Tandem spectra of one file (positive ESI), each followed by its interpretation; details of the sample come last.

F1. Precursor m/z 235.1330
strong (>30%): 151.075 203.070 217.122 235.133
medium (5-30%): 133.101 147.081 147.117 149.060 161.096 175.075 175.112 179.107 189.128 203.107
Composition C14H19O3+; not identified further. RT 963 s.
Assigned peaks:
m/z 133.101 C10H13+
m/z 147.081 C10H11O+ (loss of C4H8O2)
m/z 147.117 C11H15+ (loss of C3H4O3)
m/z 149.060 C9H9O2+ (loss of C5H10O)
m/z 151.075 C9H11O2+ (loss of C5H8O)
m/z 161.096 C11H13O+ (loss of C3H6O2)
m/z 175.075 C11H11O2+ (loss of C3H8O)
m/z 175.112 C12H15O+ (loss of C2H4O2)
m/z 179.107 C11H15O2+ (loss of C3H4O)
m/z 189.128 C13H17O+ (loss of CH2O2)
m/z 203.107 C13H15O2+ (loss of CH4O)
m/z 217.122 C14H17O2+ (loss of H2O)
m/z 235.133 precursor

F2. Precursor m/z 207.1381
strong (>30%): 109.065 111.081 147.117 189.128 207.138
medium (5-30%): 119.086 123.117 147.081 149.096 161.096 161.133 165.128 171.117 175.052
Composition C13H19O2+; not identified further. RT 961 s.
Assigned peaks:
m/z 109.065 C7H9O+ (loss of C6H10O)
m/z 111.081 C7H11O+ (loss of C6H8O)
m/z 119.086 C9H11+ (loss of C4H8O2)
m/z 123.117 C9H15+ (loss of C4H4O2)
m/z 147.081 C10H11O+ (loss of C3H8O)
m/z 147.117 C11H15+ (loss of C2H4O2)
m/z 149.096 C10H13O+ (loss of C3H6O)
m/z 161.096 C11H13O+ (loss of C2H6O)
m/z 161.133 C12H17+ (loss of CH2O2)
m/z 165.128 C11H17O+ (loss of C2H2O)
m/z 171.117 C13H15+ (loss of 2 H2O)
m/z 189.128 C13H17O+ (loss of H2O)
m/z 207.138 precursor

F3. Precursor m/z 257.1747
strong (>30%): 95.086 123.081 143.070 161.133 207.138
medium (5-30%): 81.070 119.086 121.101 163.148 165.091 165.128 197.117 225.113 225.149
Composition C14H25O4+; not identified further. RT 980 s.
Assigned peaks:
m/z 81.070 C6H9+
m/z 95.086 C7H11+
m/z 119.086 C9H11+
m/z 121.101 C9H13+
m/z 123.081 C8H11O+
m/z 143.070 C7H11O3+
m/z 161.133 C12H17+ (loss of C2H8O4)
m/z 163.148 C12H19+ (loss of C2H6O4)
m/z 165.128 C11H17O+ (loss of C3H8O3)
m/z 197.117 C11H17O3+ (loss of C3H8O)
m/z 207.138 C13H19O2+ (loss of CH6O2)
m/z 225.149 C13H21O3+ (loss of CH4O)

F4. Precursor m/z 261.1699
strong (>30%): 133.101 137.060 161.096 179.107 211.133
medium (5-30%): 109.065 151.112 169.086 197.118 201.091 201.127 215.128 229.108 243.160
C13H25O5+; most likely C13H24O5 as [M+H]+. No structure assigned. RT 962 s.
Assigned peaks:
m/z 109.065 C7H9O+
m/z 133.101 C10H13+
m/z 137.060 C8H9O2+
m/z 151.112 C10H15O+
m/z 161.096 C11H13O+
m/z 179.107 C11H15O2+ (loss of C2H10O3)
m/z 197.118 C11H17O3+ (loss of C2H8O2)
m/z 211.133 C12H19O3+ (loss of CH6O2)
m/z 215.128 C11H19O4+ (loss of C2H6O)
m/z 243.160 C13H23O4+ (loss of H2O)

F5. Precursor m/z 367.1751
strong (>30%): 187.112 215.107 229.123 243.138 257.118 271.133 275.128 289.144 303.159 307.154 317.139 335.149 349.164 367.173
No confident match or formula. RT 965 s.

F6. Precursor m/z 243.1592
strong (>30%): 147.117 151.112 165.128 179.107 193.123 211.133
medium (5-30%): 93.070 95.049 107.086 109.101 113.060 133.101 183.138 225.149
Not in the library, but it fragments like Methyl jasmonate (CCC=CCC1C(=O)CCC1CC(=O)OC) offset by +18.0106 = +H2O. Ion formula C13H23O4+. The formula is firmer than the structure. RT 980 s.
Assigned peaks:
m/z 93.070 C7H9+
m/z 95.049 C6H7O+
m/z 107.086 C8H11+
m/z 109.101 C8H13+
m/z 113.060 C6H9O2+
m/z 133.101 C10H13+
m/z 147.117 C11H15+ (loss of C2H8O4)
m/z 151.112 C10H15O+ (loss of C3H8O3)
m/z 165.128 C11H17O+ (loss of C2H6O3)
m/z 183.138 C11H19O2+ (loss of C2H4O2)
m/z 193.123 C12H17O2+ (loss of CH6O2)
m/z 211.133 C12H19O3+ (loss of CH4O)
m/z 225.149 C13H21O3+ (loss of H2O)

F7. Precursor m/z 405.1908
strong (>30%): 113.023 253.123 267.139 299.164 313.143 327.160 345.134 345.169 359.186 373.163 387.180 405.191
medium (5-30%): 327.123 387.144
C22H29O7+; most likely C22H28O7 as [M+H]+. No structure assigned. Likely class: Prenol lipids. RT 980 s.
Assigned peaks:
m/z 113.023 C5H5O3+
m/z 253.123 C17H17O2+
m/z 267.139 C18H19O2+
m/z 299.164 C19H23O3+
m/z 313.143 C19H21O4+ (loss of C3H8O3)
m/z 327.123 C19H19O5+ (loss of C3H10O2)
m/z 327.160 C20H23O4+ (loss of C2H6O3)
m/z 345.134 C19H21O6+ (loss of C3H8O)
m/z 359.186 C21H27O5+ (loss of CH2O2)
m/z 387.180 C22H27O6+ (loss of H2O)
m/z 405.191 precursor

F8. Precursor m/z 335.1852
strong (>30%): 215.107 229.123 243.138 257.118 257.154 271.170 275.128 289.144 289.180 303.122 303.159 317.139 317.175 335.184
Composition C19H27O5+; not identified further. RT 975 s.
Assigned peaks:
m/z 215.107 C14H15O2+
m/z 229.123 C15H17O2+
m/z 243.138 C16H19O2+ (loss of C3H8O3)
m/z 257.118 C16H17O3+ (loss of C3H10O2)
m/z 257.154 C17H21O2+ (loss of C2H6O3)
m/z 271.170 C18H23O2+ (loss of CH2O2 + H2O)
m/z 275.128 C16H19O4+ (loss of C3H8O)
m/z 289.144 C17H21O4+ (loss of C2H6O)
m/z 289.180 C18H25O3+ (loss of CH2O2)
m/z 303.159 C18H23O4+ (loss of CH4O)
m/z 317.175 C19H25O4+ (loss of H2O)
m/z 335.184 precursor

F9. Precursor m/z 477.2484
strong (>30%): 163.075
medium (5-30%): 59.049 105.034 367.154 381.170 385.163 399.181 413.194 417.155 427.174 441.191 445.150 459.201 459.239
Composition C26H37O8+; not identified further. RT 966 s.
Assigned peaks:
m/z 59.049 C3H7O+
m/z 105.034 C7H5O+
m/z 163.075 C10H11O2+
m/z 381.170 C23H25O5+ (loss of C3H12O3)
m/z 399.181 C23H27O6+ (loss of C3H10O2)
m/z 459.239 C26H35O7+ (loss of H2O)

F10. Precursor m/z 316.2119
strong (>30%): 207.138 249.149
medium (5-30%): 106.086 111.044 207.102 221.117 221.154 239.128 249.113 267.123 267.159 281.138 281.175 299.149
C16H30NO5+; most likely C16H26O5 as [M+NH4]+. No structure assigned. RT 974 s.
Assigned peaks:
m/z 111.044 C6H7O2+
m/z 207.138 C13H19O2+
m/z 221.117 C13H17O3+ (loss of C3H13NO2)
m/z 221.154 C14H21O2+ (loss of C2H9NO3)
m/z 239.128 C13H19O4+ (loss of C3H11NO)
m/z 249.149 C15H21O3+ (loss of CH9NO2)
m/z 267.159 C15H23O4+ (loss of CH7NO)
m/z 281.175 C16H25O4+ (loss of H2O + NH3)

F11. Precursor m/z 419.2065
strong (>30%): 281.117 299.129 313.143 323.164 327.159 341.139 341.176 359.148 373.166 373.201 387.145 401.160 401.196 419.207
Composition C23H31O7+; not identified further. RT 971 s.
Assigned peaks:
m/z 299.129 C18H19O4+
m/z 313.143 C19H21O4+
m/z 323.164 C21H23O3+ (loss of C2H8O4)
m/z 327.159 C20H23O4+ (loss of C3H8O3)
m/z 341.139 C20H21O5+ (loss of C3H10O2)
m/z 341.176 C21H25O4+ (loss of C2H6O3)
m/z 359.148 C20H23O6+ (loss of C3H8O)
m/z 373.166 C21H25O6+ (loss of C2H6O)
m/z 373.201 C22H29O5+ (loss of CH2O2)
m/z 401.196 C23H29O6+ (loss of H2O)
m/z 419.207 precursor
Chance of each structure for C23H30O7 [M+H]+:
CCOC1CC(C(=O)OC)C2(C)CCC3C(=O)OC(c4ccoc4)CC3(C)C2C1=O, p=0.15
not listed, p=0.85

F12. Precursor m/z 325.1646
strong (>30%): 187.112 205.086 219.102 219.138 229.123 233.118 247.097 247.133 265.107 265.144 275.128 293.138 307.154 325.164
C17H25O6+; most likely C17H24O6 as [M+H]+. No structure assigned. RT 957 s.
Assigned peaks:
m/z 187.112 C13H15O+
m/z 205.086 C12H13O3+
m/z 219.102 C13H15O3+
m/z 219.138 C14H19O2+
m/z 229.123 C15H17O2+ (loss of C2H8O4)
m/z 233.118 C14H17O3+ (loss of C3H8O3)
m/z 247.097 C14H15O4+ (loss of C3H10O2)
m/z 247.133 C15H19O3+ (loss of C2H6O3)
m/z 265.107 C14H17O5+ (loss of C3H8O)
m/z 265.144 C15H21O4+ (loss of C2H4O2)
m/z 275.128 C16H19O4+ (loss of CH6O2)
m/z 293.138 C16H21O5+ (loss of CH4O)
m/z 307.154 C17H23O5+ (loss of H2O)
m/z 325.164 precursor

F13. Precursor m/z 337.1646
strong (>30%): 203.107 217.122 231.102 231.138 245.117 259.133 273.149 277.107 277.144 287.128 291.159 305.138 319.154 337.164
C18H25O6+; most likely C18H24O6 as [M+H]+. No structure assigned. RT 962 s.
Assigned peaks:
m/z 203.107 C13H15O2+
m/z 217.122 C14H17O2+
m/z 231.102 C14H15O3+
m/z 231.138 C15H19O2+
m/z 245.117 C15H17O3+ (loss of C3H8O3)
m/z 259.133 C16H19O3+ (loss of C2H6O3)
m/z 273.149 C17H21O3+ (loss of CH2O2 + H2O)
m/z 277.107 C15H17O5+ (loss of C3H8O)
m/z 277.144 C16H21O4+ (loss of C2H4O2)
m/z 287.128 C17H19O4+ (loss of CH6O2)
m/z 291.159 C17H23O4+ (loss of CH2O2)
m/z 305.138 C17H21O5+ (loss of CH4O)
m/z 319.154 C18H23O5+ (loss of H2O)
m/z 337.164 precursor

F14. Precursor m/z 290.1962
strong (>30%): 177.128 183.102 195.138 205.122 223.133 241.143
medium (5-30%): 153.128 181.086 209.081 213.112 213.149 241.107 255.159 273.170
C14H28NO5+; most likely C14H24O5 as [M+NH4]+. No structure assigned. RT 967 s.
Assigned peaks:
m/z 153.128 C10H17O+
m/z 177.128 C12H17O+
m/z 195.138 C12H19O2+ (loss of C2H9NO3)
m/z 205.122 C13H17O2+ (loss of CH11NO3)
m/z 213.112 C11H17O4+ (loss of C3H11NO)
m/z 213.149 C12H21O3+ (loss of C2H7NO2)
m/z 223.133 C13H19O3+ (loss of CH9NO2)
m/z 241.143 C13H21O4+ (loss of CH7NO)
m/z 255.159 C14H23O4+ (loss of H2O + NH3)
m/z 273.170 C14H25O5+ (loss of NH3)

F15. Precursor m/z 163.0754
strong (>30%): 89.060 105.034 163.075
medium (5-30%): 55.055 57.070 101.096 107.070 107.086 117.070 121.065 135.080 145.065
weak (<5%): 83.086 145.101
Composition C10H11O2+; not identified further. RT 973 s.
Assigned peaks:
m/z 55.055 C4H7+
m/z 105.034 C7H5O+ (loss of C3H6O)
m/z 107.086 C8H11+ (loss of C2O2)
m/z 117.070 C9H9+ (loss of CH2O2)
m/z 121.065 C8H9O+ (loss of C2H2O)
m/z 135.080 C9H11O+ (loss of CO)
m/z 145.065 C10H9O+ (loss of H2O)
m/z 163.075 precursor

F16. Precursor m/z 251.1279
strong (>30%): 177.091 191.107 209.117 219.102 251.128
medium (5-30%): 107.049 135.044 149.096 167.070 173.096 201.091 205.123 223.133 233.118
Composition C14H19O4+; not identified further. RT 961 s.
Assigned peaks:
m/z 107.049 C7H7O+
m/z 135.044 C8H7O2+
m/z 149.096 C10H13O+
m/z 167.070 C9H11O3+ (loss of C5H8O)
m/z 173.096 C12H13O+ (loss of C2H6O3)
m/z 177.091 C11H13O2+ (loss of C3H6O2)
m/z 191.107 C12H15O2+ (loss of C2H4O2)
m/z 201.091 C13H13O2+ (loss of CH6O2)
m/z 205.123 C13H17O2+ (loss of CH2O2)
m/z 209.117 C12H17O3+ (loss of C2H2O)
m/z 219.102 C13H15O3+ (loss of CH4O)
m/z 223.133 C13H19O3+ (loss of CO)
m/z 233.118 C14H17O3+ (loss of H2O)
m/z 251.128 precursor

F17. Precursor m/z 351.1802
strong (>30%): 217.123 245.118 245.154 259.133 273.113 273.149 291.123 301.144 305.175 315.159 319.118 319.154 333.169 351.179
C19H27O6+; most likely C19H26O6 as [M+H]+. No structure assigned. RT 965 s.
Assigned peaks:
m/z 217.123 C14H17O2+
m/z 245.118 C15H17O3+
m/z 245.154 C16H21O2+
m/z 259.133 C16H19O3+ (loss of C3H8O3)
m/z 273.113 C16H17O4+ (loss of C3H10O2)
m/z 273.149 C17H21O3+ (loss of C2H6O3)
m/z 291.123 C16H19O5+ (loss of C3H8O)
m/z 301.144 C18H21O4+ (loss of CH6O2)
m/z 305.175 C18H25O4+ (loss of CH2O2)
m/z 315.159 C19H23O4+ (loss of 2 H2O)
m/z 319.154 C18H23O5+ (loss of CH4O)
m/z 333.169 C19H25O5+ (loss of H2O)
m/z 351.179 precursor

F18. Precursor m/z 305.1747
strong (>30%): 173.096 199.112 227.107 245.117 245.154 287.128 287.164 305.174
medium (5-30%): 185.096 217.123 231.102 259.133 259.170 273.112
Composition C18H25O4+; not identified further. RT 955 s.
Assigned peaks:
m/z 173.096 C12H13O+
m/z 185.096 C13H13O+
m/z 199.112 C14H15O+
m/z 217.123 C14H17O2+ (loss of C4H8O2)
m/z 227.107 C15H15O2+ (loss of C3H10O2)
m/z 231.102 C14H15O3+ (loss of C4H10O)
m/z 245.117 C15H17O3+ (loss of C3H8O)
m/z 245.154 C16H21O2+ (loss of C2H4O2)
m/z 259.133 C16H19O3+ (loss of C2H6O)
m/z 259.170 C17H23O2+ (loss of CH2O2)
m/z 287.164 C18H23O3+ (loss of H2O)
m/z 305.174 precursor

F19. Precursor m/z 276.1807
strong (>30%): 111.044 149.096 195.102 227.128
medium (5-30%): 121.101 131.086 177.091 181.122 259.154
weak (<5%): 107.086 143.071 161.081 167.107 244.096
Composition C13H26NO5+; not identified further. Likely class: Fatty Acyls. RT 972 s.
Assigned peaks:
m/z 111.044 C6H7O2+
m/z 121.101 C9H13+
m/z 131.086 C10H11+
m/z 149.096 C10H13O+
m/z 161.081 C7H13O4+
m/z 177.091 C11H13O2+ (loss of C2H13NO3)
m/z 181.122 C11H17O2+ (loss of C2H9NO3)
m/z 195.102 C11H15O3+ (loss of C2H11NO2)
m/z 227.128 C12H19O4+ (loss of CH7NO)
m/z 259.154 C13H23O5+ (loss of NH3)

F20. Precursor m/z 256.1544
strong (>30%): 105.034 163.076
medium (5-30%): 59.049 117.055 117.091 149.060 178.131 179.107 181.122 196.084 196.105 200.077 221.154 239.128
C13H22NO4+; most likely C13H18O4 as [M+NH4]+. No structure assigned. Likely class: Benzene and substituted derivatives. RT 970 s.
Assigned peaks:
m/z 59.049 C3H7O+
m/z 105.034 C7H5O+
m/z 117.055 C5H9O3+
m/z 117.091 C6H13O2+
m/z 163.076 C10H11O2+ (loss of C3H11NO2)
m/z 179.107 C11H15O2+ (loss of C2H7NO2)
m/z 181.122 C11H17O2+ (loss of C2H5NO2)
m/z 239.128 C13H19O4+ (loss of NH3)

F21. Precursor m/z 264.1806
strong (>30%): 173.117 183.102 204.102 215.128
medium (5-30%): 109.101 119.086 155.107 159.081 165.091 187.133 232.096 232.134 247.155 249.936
C12H26NO5+; most likely C12H22O5 as [M+NH4]+. No structure assigned. RT 975 s.
Assigned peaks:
m/z 109.101 C8H13+
m/z 119.086 C9H11+
m/z 155.107 C9H15O2+
m/z 165.091 C10H13O2+ (loss of C2H13NO3)
m/z 173.117 C9H17O3+ (loss of C3H9NO2)
m/z 183.102 C10H15O3+ (loss of C2H11NO2)
m/z 187.133 C10H19O3+ (loss of C2H7NO2)
m/z 215.128 C11H19O4+ (loss of CH7NO)
m/z 247.155 C12H23O5+ (loss of NH3)
Chance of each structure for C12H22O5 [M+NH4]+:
dimethyl 2-hydroxydecanedioate, COC(=O)CCCCCCCC(O)C(=O)OC, p=0.45
dimethyl 2-methoxynonanedioate, COC(=O)CCCCCCC(OC)C(=O)OC, p=0.04
not listed, p=0.51

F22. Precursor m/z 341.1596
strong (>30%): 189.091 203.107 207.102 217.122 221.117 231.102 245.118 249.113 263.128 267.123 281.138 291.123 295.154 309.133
C17H25O7+; most likely C17H24O7 as [M+H]+. No structure assigned. RT 953 s.
Assigned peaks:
m/z 189.091 C12H13O2+
m/z 203.107 C13H15O2+
m/z 207.102 C12H15O3+
m/z 217.122 C14H17O2+
m/z 221.117 C13H17O3+
m/z 231.102 C14H15O3+
m/z 245.118 C15H17O3+ (loss of C2H8O4)
m/z 249.113 C14H17O4+ (loss of C3H8O3)
m/z 263.128 C15H19O4+ (loss of C2H6O3)
m/z 267.123 C14H19O5+ (loss of C3H6O2)
m/z 281.138 C15H21O5+ (loss of C2H4O2)
m/z 291.123 C16H19O5+ (loss of CH6O2)
m/z 295.154 C16H23O5+ (loss of CH2O2)
m/z 309.133 C16H21O6+ (loss of CH4O)

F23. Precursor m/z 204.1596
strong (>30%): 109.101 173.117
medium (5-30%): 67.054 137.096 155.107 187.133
Composition C10H22NO3+; not identified further. RT 964 s.
Assigned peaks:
m/z 67.054 C5H7+
m/z 109.101 C8H13+ (loss of C2H9NO3)
m/z 137.096 C9H13O+ (loss of CH9NO2)
m/z 155.107 C9H15O2+ (loss of CH7NO)
m/z 173.117 C9H17O3+ (loss of CH5N)
m/z 187.133 C10H19O3+ (loss of NH3)

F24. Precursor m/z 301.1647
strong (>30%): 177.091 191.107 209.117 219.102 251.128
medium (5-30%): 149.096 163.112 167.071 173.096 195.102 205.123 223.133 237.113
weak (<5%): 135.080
C15H25O6+; most likely C15H24O6 as [M+H]+. No structure assigned. RT 962 s.
Assigned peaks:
m/z 135.080 C9H11O+
m/z 149.096 C10H13O+
m/z 163.112 C11H15O+
m/z 167.071 C9H11O3+
m/z 173.096 C12H13O+
m/z 191.107 C12H15O2+
m/z 195.102 C11H15O3+
m/z 205.123 C13H17O2+ (loss of C2H8O4)
m/z 209.117 C12H17O3+ (loss of C3H8O3)
m/z 219.102 C13H15O3+ (loss of C2H10O3)
m/z 223.133 C13H19O3+ (loss of C2H6O3)
m/z 237.113 C13H17O4+ (loss of C2H8O2)
m/z 251.128 C14H19O4+ (loss of CH6O2)

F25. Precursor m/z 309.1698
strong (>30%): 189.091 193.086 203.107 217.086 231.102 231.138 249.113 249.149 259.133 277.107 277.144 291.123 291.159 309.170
Composition C17H25O5+; not identified further. RT 955 s.
Assigned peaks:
m/z 189.091 C12H13O2+
m/z 193.086 C11H13O3+
m/z 203.107 C13H15O2+
m/z 231.102 C14H15O3+ (loss of C3H10O2)
m/z 231.138 C15H19O2+ (loss of C2H6O3)
m/z 249.113 C14H17O4+ (loss of C3H8O)
m/z 249.149 C15H21O3+ (loss of C2H4O2)
m/z 259.133 C16H19O3+ (loss of CH6O2)
m/z 277.144 C16H21O4+ (loss of CH4O)
m/z 291.159 C17H23O4+ (loss of H2O)
m/z 309.170 precursor

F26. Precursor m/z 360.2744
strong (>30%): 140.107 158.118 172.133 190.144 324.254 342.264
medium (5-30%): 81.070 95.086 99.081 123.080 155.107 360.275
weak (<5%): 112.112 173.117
C19H38NO5+; most likely C19H37NO5 as [M+H]+. No structure assigned. RT 960 s.
Assigned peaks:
m/z 81.070 C6H9+
m/z 95.086 C7H11+
m/z 99.081 C6H11O+
m/z 112.112 C7H14N+
m/z 123.080 C8H11O+
m/z 140.107 C8H14NO+
m/z 155.107 C9H15O2+
m/z 158.118 C8H16NO2+
m/z 172.133 C9H18NO2+
m/z 173.117 C9H17O3+
m/z 190.144 C9H20NO3+
m/z 324.254 C19H34NO3+ (loss of 2 H2O)
m/z 342.264 C19H36NO4+ (loss of H2O)
m/z 360.275 precursor

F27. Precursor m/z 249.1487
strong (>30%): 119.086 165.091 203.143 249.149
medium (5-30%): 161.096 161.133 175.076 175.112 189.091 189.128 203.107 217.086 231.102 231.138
C15H21O3+; most likely C15H20O3 as [M+H]+. No structure assigned. RT 963 s.
Assigned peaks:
m/z 119.086 C9H11+
m/z 161.096 C11H13O+ (loss of C4H8O2)
m/z 161.133 C12H17+ (loss of C3H4O3)
m/z 165.091 C10H13O2+ (loss of C5H8O)
m/z 175.076 C11H11O2+ (loss of C4H10O)
m/z 175.112 C12H15O+ (loss of C3H6O2)
m/z 189.091 C12H13O2+ (loss of C3H8O)
m/z 189.128 C13H17O+ (loss of C2H4O2)
m/z 203.107 C13H15O2+ (loss of C2H6O)
m/z 203.143 C14H19O+ (loss of CH2O2)
m/z 231.138 C15H19O2+ (loss of H2O)
m/z 249.149 precursor

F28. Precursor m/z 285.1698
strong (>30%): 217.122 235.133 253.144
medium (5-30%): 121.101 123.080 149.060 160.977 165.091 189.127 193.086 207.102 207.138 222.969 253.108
C15H25O5+; most likely C15H24O5 as [M+H]+. No structure assigned. RT 964 s.
Assigned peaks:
m/z 121.101 C9H13+
m/z 123.080 C8H11O+
m/z 149.060 C9H9O2+
m/z 165.091 C10H13O2+
m/z 189.127 C13H17O+ (loss of C2H8O4)
m/z 207.102 C12H15O3+ (loss of C3H10O2)
m/z 207.138 C13H19O2+ (loss of C2H6O3)
m/z 217.122 C14H17O2+ (loss of CH8O3)
m/z 235.133 C14H19O3+ (loss of CH6O2)
m/z 253.144 C14H21O4+ (loss of CH4O)

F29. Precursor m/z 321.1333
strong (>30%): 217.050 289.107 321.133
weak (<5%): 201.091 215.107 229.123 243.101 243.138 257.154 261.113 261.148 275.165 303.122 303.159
Composition C17H21O6+; not identified further. RT 965 s.
Assigned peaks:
m/z 217.050 C12H9O4+
m/z 289.107 C16H17O5+ (loss of CH4O)
m/z 321.133 precursor

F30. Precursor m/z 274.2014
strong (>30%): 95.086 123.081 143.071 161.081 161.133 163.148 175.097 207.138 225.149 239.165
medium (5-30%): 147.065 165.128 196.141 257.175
Composition C14H28NO4+; not identified further. RT 981 s.
Assigned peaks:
m/z 95.086 C7H11+
m/z 123.081 C8H11O+
m/z 143.071 C7H11O3+
m/z 147.065 C6H11O4+
m/z 161.081 C7H13O4+
m/z 161.133 C12H17+
m/z 163.148 C12H19+
m/z 165.128 C11H17O+
m/z 175.097 C8H15O4+ (loss of C6H13N)
m/z 207.138 C13H19O2+ (loss of CH9NO2)
m/z 225.149 C13H21O3+ (loss of CH7NO)
m/z 239.165 C14H23O3+ (loss of H2O + NH3)
m/z 257.175 C14H25O4+ (loss of NH3)

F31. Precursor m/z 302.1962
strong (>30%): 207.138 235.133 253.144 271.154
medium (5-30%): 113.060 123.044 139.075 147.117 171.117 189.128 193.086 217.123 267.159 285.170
Composition C15H28NO5+; not identified further. RT 978 s.
Assigned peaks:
m/z 113.060 C6H9O2+
m/z 123.044 C7H7O2+
m/z 139.075 C8H11O2+
m/z 147.117 C11H15+
m/z 171.117 C13H15+
m/z 189.128 C13H17O+
m/z 207.138 C13H19O2+ (loss of C2H9NO3)
m/z 217.123 C14H17O2+ (loss of CH11NO3)
m/z 235.133 C14H19O3+ (loss of CH9NO2)
m/z 253.144 C14H21O4+ (loss of CH7NO)
m/z 267.159 C15H23O4+ (loss of H2O + NH3)
m/z 271.154 C14H23O5+ (loss of CH5N)
m/z 285.170 C15H25O5+ (loss of NH3)

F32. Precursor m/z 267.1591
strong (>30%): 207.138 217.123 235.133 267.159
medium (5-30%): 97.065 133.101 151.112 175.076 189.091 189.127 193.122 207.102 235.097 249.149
Level 3: related to the [M+H]+ ion of Methyl jasmonate, CCC=CCC1C(=O)CCC1CC(=O)OC, with +C2H2O (+42.0106 Da). So [M+H]+ of C15H22O4. The formula is firmer than the structure. RT 977 s.
Assigned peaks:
m/z 97.065 C6H9O+
m/z 133.101 C10H13+
m/z 151.112 C10H15O+
m/z 189.127 C13H17O+ (loss of C2H6O3)
m/z 193.122 C12H17O2+ (loss of C3H6O2)
m/z 207.102 C12H15O3+ (loss of C3H8O)
m/z 207.138 C13H19O2+ (loss of C2H4O2)
m/z 217.123 C14H17O2+ (loss of CH6O2)
m/z 235.133 C14H19O3+ (loss of CH4O)
m/z 249.149 C15H21O3+ (loss of H2O)
m/z 267.159 precursor

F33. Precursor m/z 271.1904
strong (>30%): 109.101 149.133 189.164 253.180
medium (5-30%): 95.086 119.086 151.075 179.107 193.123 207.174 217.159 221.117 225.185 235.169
C15H27O4+; most likely C15H26O4 as [M+H]+. No structure assigned. RT 970 s.
Assigned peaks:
m/z 95.086 C7H11+
m/z 109.101 C8H13+
m/z 119.086 C9H11+
m/z 149.133 C11H17+
m/z 189.164 C14H21+ (loss of CH6O4)
m/z 193.123 C12H17O2+ (loss of C3H10O2)
m/z 207.174 C14H23O+ (loss of CH2O2 + H2O)
m/z 217.159 C15H21O+ (loss of 3 H2O)
m/z 225.185 C14H25O2+ (loss of CH2O2)
m/z 235.169 C15H23O2+ (loss of 2 H2O)
m/z 253.180 C15H25O3+ (loss of H2O)

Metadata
Listed for the study as a whole: Synechococcus, environmental samples
Mass spectrometer: Q Exactive HF
Preparation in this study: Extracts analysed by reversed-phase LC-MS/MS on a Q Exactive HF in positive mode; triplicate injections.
Method: positive mode LC-MS/MS, Q Exactive HF
Title: DOM Interlab-LCMS 2021 - Lab24
